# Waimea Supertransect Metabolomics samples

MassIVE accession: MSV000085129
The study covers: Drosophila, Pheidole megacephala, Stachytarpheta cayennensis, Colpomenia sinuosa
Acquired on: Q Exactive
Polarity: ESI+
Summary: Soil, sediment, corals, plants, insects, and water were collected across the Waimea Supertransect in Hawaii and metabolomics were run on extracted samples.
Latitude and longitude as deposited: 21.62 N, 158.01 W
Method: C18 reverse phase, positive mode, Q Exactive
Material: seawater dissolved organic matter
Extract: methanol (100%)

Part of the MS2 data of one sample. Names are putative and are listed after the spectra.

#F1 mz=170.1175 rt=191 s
strong (>30%): 97.1017 [C7H13+ (loss of C2H3NO2)] 107.0860 [C8H11+ (loss of CH5NO2)] 125.0964 [C8H13O+ (loss of CH3NO)] 83.0862 [C6H11+ (loss of C3H5NO2)] 170.1176 [C9H16NO2+ precursor] 124.1123 [C8H14N+ (loss of CH2O2)] 79.0549 [C6H7+ (loss of C3H9NO2)] 135.0806 [C9H11O+ (loss of H2O + NH3)]
medium (5-30%): 142.1228 [C8H16NO+ (loss of CO)] 152.0166 93.0705 [C7H9+ (loss of C2H7NO2)] 153.0912 [C9H13O2+ (loss of NH3)] 81.0705 [C6H9+ (loss of C3H7NO2)] 100.1126 [C6H14N+ (loss of C3H2O2)] 152.1071 [C9H14NO+ (loss of H2O)] 86.0607 [C4H8NO+ (loss of C5H8O)] 109.1015 [C8H13+ (loss of CH3NO2)] 124.0219 100.0762 [C5H10NO+ (loss of C4H6O)] 111.0810 [C7H11O+ (loss of C2H5NO)]
weak (<5%): 117.0703 [C9H9+ (loss of 2 H2O + NH3)] 91.0549 [C7H7+ (loss of C2H9NO2)] 83.0498 82.0660 109.0653 146.9818 110.0685 84.0814
#F2 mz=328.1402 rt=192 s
strong (>30%): 293.1024 [C15H17O6+ (loss of H2O + NH3)] 293.1389 311.1131 [C15H19O7+ (loss of NH3)] 275.1283 311.1492 247.0969 [C14H15O4+ (loss of CH7NO3)] 275.0920 [C15H15O5+ (loss of 2 H2O + NH3)] 247.1333 265.1078 [C14H17O5+ (loss of CH5NO2)] 205.0867 [C12H13O3+] 233.0805 [C13H13O4+ (loss of C2H9NO3)] 229.1221 219.1018 [C13H15O3+]
medium (5-30%): 251.0912 [C13H15O5+ (loss of C2H7NO2)] 233.1183 [C14H17O3+ (loss of CH5NO4)] 187.1125 [C13H15O+] 279.0867 [C14H15O6+ (loss of CH7NO)] 161.0967 [C11H13O+] 328.1426 [C15H22NO7+ precursor] 215.1071 [C14H15O2+] 159.0809 [C11H11O+] 163.0752 [C10H11O2+] 201.0913 [C13H13O2+] 191.0709 [C11H11O3+] 189.0918 [C12H13O2+] 261.0767 [C14H13O5+ (loss of CH9NO2)] 219.0657 [C12H11O4+] 175.1124 [C12H15O+]
#F3 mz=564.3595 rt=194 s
strong (>30%): 89.0604 [C4H9O2+ (*CCOCCO)] 133.0862 [C6H13O3+ (*CCOCCOCCO)]
medium (5-30%): 177.1124 [C8H17O4+ (*CCOCCOCCOCCO)] 87.0448 [C4H7O2+] 547.3345 [C24H51O13+ (loss of NH3)]
weak (<5%): 221.1395 [C10H21O5+ (*CCOCCOCCOCCOCCO)] 131.0707 [C6H11O3+] 175.0973 [C8H15O4+] 283.1742 327.2011 117.0912 [C6H13O2+] 163.0756 177.9828 181.1919 85.0341
#F4 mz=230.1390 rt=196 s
strong (>30%): 195.1019 [C11H15O3+ (loss of H2O + NH3)] 99.0447 [C5H7O2+] 213.1124 [C11H17O4+ (loss of NH3)] 174.1127 [C8H16NO3+ (loss of C3H4O)] 177.0912 [C11H13O2+ (loss of 2 H2O + NH3)]
medium (5-30%): 97.0654 [C6H9O+] 130.1229 149.0963 [C10H13O+ (loss of CH7NO3)] 230.1398 [C11H20NO4+ precursor] 112.1126 135.0807 [C9H11O+ (loss of C2H9NO3)] 107.0860 [C8H11+]
weak (<5%): 121.1016 156.0656 167.1071 109.0658 170.0802 95.0860 121.0652 84.0813 93.0705 105.0703 131.0858 142.0865 124.0872 153.0917
#F5 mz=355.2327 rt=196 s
strong (>30%): 89.0603 [C4H9O2+] 99.0810 [C6H11O+] 133.0861 [C6H13O3+] 143.1068 [C8H15O2+] 81.0706 [C6H9+] 87.0447 [C4H7O2+]
medium (5-30%): 355.2305 [C16H35O8+ precursor] 337.1285 187.1333 [C10H19O3+] 231.1019 135.0809 [C9H11O+] 277.0718 277.1082 245.1177 273.1129 291.1234 203.0706 189.0555 217.0859 95.0499 [C6H7O+] 161.0962 [C11H13O+] 157.1017 [C12H13+] 259.0985 163.0758 [C10H11O2+] 227.1063 319.1178 125.0601 [C7H9O2+] 189.0915 [C12H13O2+]
#F6 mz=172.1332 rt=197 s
strong (>30%): 109.1016 [C8H13+ (loss of CH5NO2)]
medium (5-30%): 155.1068 [C9H15O2+ (loss of NH3)] 119.0859 [C9H11+ (loss of 2 H2O + NH3)] 95.0861 [C7H11+ (loss of C2H7NO2)] 81.0706 [C6H9+ (loss of C3H9NO2)] 137.0963 [C9H13O+ (loss of H2O + NH3)] 83.0862 [C6H11+ (loss of C3H7NO2)]
weak (<5%): 148.9772 111.0809 91.0548 130.9666 93.0704 85.0654 172.1334 [C9H18NO2+ precursor] 89.9405 107.9508
#F7 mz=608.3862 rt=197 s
strong (>30%): 89.0604 [C4H9O2+] 133.0862 [C6H13O3+]
medium (5-30%): 177.1126 [C8H17O4+] 87.0447 [C4H7O2+]
weak (<5%): 131.0706 591.3562 221.1386 [C10H21O5+] 175.0970 371.2257 441.3603
#F8 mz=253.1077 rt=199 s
strong (>30%): 253.1083 [C13H17O5+ precursor] 193.0862 [C11H13O3+ (loss of C2H4O2)] 235.0957 207.1016 [C12H15O3+ (loss of CH2O2)] 193.0495 [C10H9O4+ (loss of C3H8O)] 119.0860 [C9H11+] 147.0806 [C10H11O+] 151.0756 [C9H11O2+] 175.0755 [C11H11O2+ (loss of C2H6O3)] 161.0960 [C11H13O+ (loss of C2H4O4)] 189.0911 [C12H13O2+ (loss of CH2O2 + H2O)] 165.0913 [C10H13O2+ (loss of C3H4O3)] 175.1118 [C12H15O+ (loss of CH2O4)] 235.1320 217.0865 [C13H13O3+ (loss of 2 H2O)]
medium (5-30%): 221.0820 [C12H13O4+ (loss of CH4O)] 179.0702 [C10H11O3+ (loss of C3H6O2)] 105.0706 [C8H9+] 179.1068 [C11H15O2+ (loss of C2H2O3)] 123.0811 [C8H11O+] 133.1015 [C10H13+] 137.0961 [C9H13O+] 161.0596 [C10H9O2+ (loss of C3H8O3)] 137.0600 [C8H9O2+] 93.0704 [C7H9+] 133.0652 [C9H9O+] 207.0661 [C11H11O4+ (loss of C2H6O)] 121.0653 [C8H9O+]
#F9 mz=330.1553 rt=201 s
strong (>30%): 295.1181 [C15H19O6+ (loss of H2O + NH3)] 295.1544 249.1120 [C14H17O4+ (loss of CH7NO3)] 277.1079 [C15H17O5+ (loss of 2 H2O + NH3)] 313.1287 [C15H21O7+ (loss of NH3)] 235.0974 [C13H15O4+ (loss of C2H9NO3)] 267.1232 [C14H19O5+ (loss of CH5NO2)] 277.1434 189.0912 [C12H13O2+] 249.1485 281.1021 [C14H17O6+ (loss of CH7NO)] 207.1022 [C12H15O3+] 231.1379 263.0915 [C14H15O5+ (loss of CH9NO2)]
medium (5-30%): 231.1016 [C14H15O3+ (loss of CH9NO4)] 217.0867 [C13H13O3+] 221.1174 [C13H17O3+] 207.0653 235.0608 [C12H11O5+ (loss of C3H13NO2)] 259.1333 179.1069 [C11H15O2+] 191.1072 [C12H15O2+] 295.0819 267.1591 99.0446 [C5H7O2+] 161.0961 [C11H13O+] 313.0919 313.1648
#F10 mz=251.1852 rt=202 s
strong (>30%): 117.0914 [C6H13O2+]
medium (5-30%): 251.1864 [C12H27O5+ precursor] 233.1166 191.0701 99.0811 [C6H11O+] 191.1063 175.1331 [C9H19O3+ (loss of C3H8O2)] 205.1217 163.0754 173.0959 145.1014 81.0706 [C6H9+] 177.0915 175.1120 159.1168 119.0860 [C9H11+] 187.1121 135.0807 [C9H11O+] 163.1119 [C11H15O+ (loss of CH12O4)] 159.0803 143.1071 205.0850 149.0967 [C10H13O+] 233.0786 177.0554 161.0960 121.1017 [C9H13+] 191.0342
#F11 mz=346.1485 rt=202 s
strong (>30%): 311.1132 [C15H19O7+ (loss of H2O + NH3)] 99.0446 [C5H7O2+] 251.0916 [C13H15O5+ (loss of C2H9NO3)] 311.1493 279.0871 [C14H15O6+ (loss of CH9NO2)] 293.1388 283.1179 [C14H19O6+ (loss of CH5NO2)] 297.0974 [C14H17O7+ (loss of CH7NO)] 265.1071 [C14H17O5+ (loss of CH7NO3)] 293.1024 [C15H17O6+ (loss of 2 H2O + NH3)] 279.0512 191.0703 205.0866 [C12H13O3+] 233.0808 [C13H13O4+] 329.1233 [C15H21O8+ (loss of NH3)] 251.0556 [C12H11O6+ (loss of C3H13NO2)] 237.1119 [C13H17O4+] 223.0974 [C12H15O4+] 233.1175 [C14H17O3+] 269.1021 [C13H17O6+ (loss of C2H7NO2)] 177.0909 [C11H13O2+] 219.0654 [C12H11O4+] 219.1009
medium (5-30%): 261.0755 [C14H13O5+ (loss of CH11NO3)] 275.1286 163.0749 237.0770 [C12H13O5+] 191.1065 [C12H15O2+]
#F12 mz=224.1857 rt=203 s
strong (>30%): 131.1069 [C7H15O2+ (loss of C3H11NO2)] 207.1594 [C10H23O4+ (loss of NH3)]
medium (5-30%): 117.0913 [C6H13O2+]
weak (<5%): 189.1490 [C10H21O3+ (loss of H2O + NH3)] 122.0603 182.0805 99.0809 175.1330 164.0708 160.1205 178.0949
#F13 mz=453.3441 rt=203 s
strong (>30%): 453.3441 [C24H45N4O4+ precursor] 435.3336 [C24H43N4O3+ (loss of H2O)]
medium (5-30%): 209.1651 [C12H21N2O+] 100.1126 [C6H14N+] 210.1492 [C12H20NO2+] 226.1919 [C12H24N3O+] 182.1542 [C11H20NO+] 336.2289 [C18H30N3O3+] 326.2805 [C18H36N3O2+]
weak (<5%): 128.0708 [C6H10NO2+] 139.0867 [C7H11N2O+] 228.1597 [C12H22NO3+] 111.0450 [C6H7O2+] 83.0863 [C6H11+] 227.1759 [C12H23N2O2+] 417.3233 [C24H41N4O2+ (loss of 2 H2O)] 127.0869 [C6H11N2O+] 335.2433 140.0710 100.0762 117.1389 308.2705 112.0759 95.0496 151.0392 82.0659 192.1382 343.3081
#F14 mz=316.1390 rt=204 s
strong (>30%): 281.1025 [C14H17O6+ (loss of H2O + NH3)] 281.1388 263.1284 253.1067 [C13H17O5+ (loss of CH5NO2)] 299.1128 [C14H19O7+ (loss of NH3)] 235.1327 235.0966 [C13H15O4+ (loss of CH7NO3)] 207.0291 221.0807 [C12H13O4+ (loss of C2H9NO3)] 221.1176 [C13H17O3+ (loss of CH5NO4)] 193.0862 [C11H13O3+] 267.0868 [C13H15O6+ (loss of CH7NO)] 207.1015 [C12H15O3+] 175.0759 [C11H11O2+] 203.0702 [C12H11O3+] 249.0761 [C13H13O5+ (loss of CH9NO2)] 239.0915 [C12H15O5+ (loss of C2H7NO2)] 217.1223
medium (5-30%): 299.1490 263.0941 203.1074 [C13H15O2+] 165.0913 [C10H13O2+] 179.0700 [C10H11O3+] 177.0919 [C11H13O2+] 211.0971 [C11H15O4+] 253.1440 189.0918 [C12H13O2+] 189.1278 [C13H17O+]
#F15 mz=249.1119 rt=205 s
strong (>30%): 249.1118 [C14H17O4+ precursor]
medium (5-30%): 159.0806 [C11H11O+ (loss of C3H6O3)] 189.0910 [C12H13O2+ (loss of C2H4O2)] 187.0758 [C12H11O2+ (loss of C2H6O2)] 161.0964 [C11H13O+ (loss of C3H4O3)] 131.0858 [C10H11+] 231.1006 175.0884 203.1070 [C13H15O2+ (loss of CH2O2)] 129.0703 [C10H9+] 189.0548 [C11H9O3+ (loss of C3H8O)] 175.0728 143.0859 [C11H11+] 231.1378 161.0600 [C10H9O2+ (loss of C4H8O2)] 171.0805 [C12H11O+ (loss of C2H6O3)] 204.0789 [C12H12O3+•] 231.0616 133.1016 [C10H13+] 157.0652 [C11H9O+ (loss of C3H8O3)] 175.1112 147.0802 [C10H11O+] 105.0703 [C8H9+] 119.0861 [C9H11+] 145.0650 [C10H9O+] 189.1270 145.1012 [C11H13+] 133.0648 [C9H9O+]
#F16 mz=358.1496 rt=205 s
strong (>30%): 323.1128 [C16H19O7+ (loss of H2O + NH3)] 323.1498 305.1389 263.0924 [C14H15O5+ (loss of C2H9NO3)] 341.1235 [C16H21O8+ (loss of NH3)] 295.1183 [C15H19O6+ (loss of CH5NO2)] 277.1441 291.0868 [C15H15O6+ (loss of CH9NO2)] 277.1081 [C15H17O5+ (loss of CH7NO3)] 305.1026 [C16H17O6+ (loss of 2 H2O + NH3)] 235.0966 [C13H15O4+] 341.1609 245.0817 [C14H13O4+] 309.0975 [C15H17O7+ (loss of CH7NO)] 231.1023 [C14H15O3+] 259.1324
medium (5-30%): 263.1282 [C15H19O4+ (loss of CH5NO4)] 245.1185 [C15H17O3+] 281.1025 [C14H17O6+ (loss of C2H7NO2)] 217.0864 [C13H13O3+] 249.1124 [C14H17O4+] 287.1283 291.1230 203.1065 [C13H15O2+] 189.0910 [C12H13O2+] 221.0812 [C12H13O4+] 217.1223 [C14H17O2+] 99.0446 [C5H7O2+]
#F17 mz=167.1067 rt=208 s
strong (>30%): 107.0860 [C8H11+ (loss of C2H4O2)] 149.0964 [C10H13O+ (loss of H2O)] 84.9604 121.1016 [C9H13+ (loss of CH2O2)]
medium (5-30%): 167.1069 [C10H15O2+ precursor] 109.0653 [C7H9O+ (loss of C3H6O)] 93.0705 [C7H9+ (loss of C3H6O2)] 79.0550 [C6H7+ (loss of C4H8O2)] 105.0704 [C8H9+ (loss of C2H6O2)] 81.0706 [C6H9+ (loss of C4H6O2)] 131.0858 [C10H11+ (loss of 2 H2O)] 102.9708
weak (<5%): 91.0549 [C7H7+ (loss of C3H8O2)] 139.1120 95.0861 139.0756 97.0653 125.0965 125.0600 121.0653 123.0809 125.9868 107.0496 127.0757 95.0497 83.0499 120.9811 111.0809
#F18 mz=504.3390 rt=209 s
strong (>30%): 89.0604 [C4H9O2+] 133.0862 [C6H13O3+] 99.0810 [C6H11O+] 487.3113 [C22H47O11+ (loss of NH3)] 143.1068 [C8H15O2+]
medium (5-30%): 87.0448 [C4H7O2+] 81.0706 [C6H9+] 177.1124 [C8H17O4+] 187.1326 [C10H19O3+] 231.1592 [C12H23O4+] 195.1231 [C8H19O5+] 151.0964 [C6H15O4+] 293.1961 83.0861 [C6H11+] 239.1494 [C10H23O6+]
weak (<5%): 337.2225 131.0706 [C6H11O3+] 107.0860 99.0445 391.1034 381.2518 249.1692 437.1054 175.0984 173.0968 165.0537 79.0549 451.1581
#F19 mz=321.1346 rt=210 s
strong (>30%): 321.1330 [C17H21O6+ precursor]
medium (5-30%): 303.1247 [C17H19O5+ (loss of H2O)] 289.1181 215.1053 275.1288 [C16H19O4+ (loss of CH2O2)] 261.1142 [C15H17O4+ (loss of C2H4O2)] 285.1187 229.1213 257.1148 303.0891 187.1116 [C13H15O+] 201.0911 [C13H13O2+] 303.1606 261.0751 173.0963 [C12H13O+] 243.0646 243.0995 289.0729 187.0763 [C12H11O2+] 159.0811 [C11H11O+] 275.0926 [C15H15O5+ (loss of C2H6O)] 175.0757 [C11H11O2+] 217.0872 [C13H13O3+] 303.0504 261.0399 109.0653 [C7H9O+] 257.1543 147.0809 [C10H11O+]
#F20 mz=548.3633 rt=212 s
strong (>30%): 89.0604 [C4H9O2+] 133.0862 [C6H13O3+] 99.0810 [C6H11O+]
medium (5-30%): 143.1069 [C8H15O2+] 531.3388 [C24H51O12+ (loss of NH3)] 177.1124 [C8H17O4+] 87.0447 [C4H7O2+] 81.0707 [C6H9+] 187.1334 [C10H19O3+] 231.1596 [C12H23O4+]
weak (<5%): 195.1236 [C8H19O5+] 151.0964 [C6H15O4+] 131.0707 239.1490 107.0709 113.0965 275.1860 337.2221 293.1962 381.2478 283.1754 103.0760 83.0862 141.0911 249.1713 221.1388 125.0965 175.0969

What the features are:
F1 (170.1175): The ion is C9H16NO2+. Confidence 1.00.
F2 (328.1402): Ion C15H22NO7+, likely [M+NH4]+ of C15H18O7; structure open. Confidence 0.97.
F3 (564.3595): C24H50O13, seen as [M+NH4]+. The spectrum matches dodecaethylene glycol, OCCOCCOCCOCCOCCOCCOCCOCCOCCOCCOCCOCCO (MSI level 2).
F4 (230.1390): The ion is C11H20NO4+.
F5 (355.2327): Ion C16H35O8+, likely [M+H]+ of C16H34O8; structure open. Confidence 0.92.
F6 (172.1332): Ion C9H18NO2+, likely [M+NH4]+ of C9H14O2; structure open.
F7 (608.3862): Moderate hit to HO-PEG13-OH, OCCOCCOCCOCCOCCOCCOCCOCCOCCOCCOCCOCCOCCO; C26H54O14 as [M+NH4]+. The formula is firmer than the structure.
F8 (253.1077): The ion is C13H17O5+. Confidence 1.00.
F9 (330.1553): Ion C15H24NO7+, likely [M+NH4]+ of C15H20O7; structure open. Confidence 0.95.
F10 (251.1852): Ion C12H27O5+, likely [M+H]+ of C12H26O5; structure open. Confidence 0.96.
F11 (346.1485): Ion C15H24NO8+, likely [M+NH4]+ of C15H20O8; structure open. Confidence 0.96.
F12 (224.1857): Ion C10H26NO4+, likely [M+NH4]+ of C10H22O4; structure open. Confidence 0.99.
Possible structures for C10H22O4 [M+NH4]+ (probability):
  COCC(C)OCC(C)OCC(C)O: 0.08
  3-[3-(3-methoxypropoxy)propoxy]propan-1-ol, COCCCOCCCOCCCO: 0.07
  1-[1-(2-methoxypropoxy)propan-2-yloxy]propan-2-ol, COC(C)COCC(C)OCC(C)O: 0.07
  1-[2-(2-methoxypropoxy)propoxy]propan-2-ol, COC(C)COC(C)COCC(C)O: 0.03
  not listed: 0.75
F13 (453.3441): The ion is C24H45N4O4+. Confidence 1.00.
F14 (316.1390): Ion C14H22NO7+, likely [M+NH4]+ of C14H18O7; structure open. Confidence 0.95.
F15 (249.1119): The ion is C14H17O4+.
F16 (358.1496): Ion C16H24NO8+, likely [M+NH4]+ of C16H20O8; structure open.
F17 (167.1067): The ion is C10H15O2+.
F18 (504.3390): Ion C22H50NO11+, likely [M+NH4]+ of C22H46O11; structure open.
F19 (321.1346): The ion is C17H21O6+. May be an in-source fragment.
F20 (548.3633): Ion C24H54NO12+, likely [M+NH4]+ of C24H50O12; structure open. Likely class: Organooxygen compounds. Confidence 0.99.
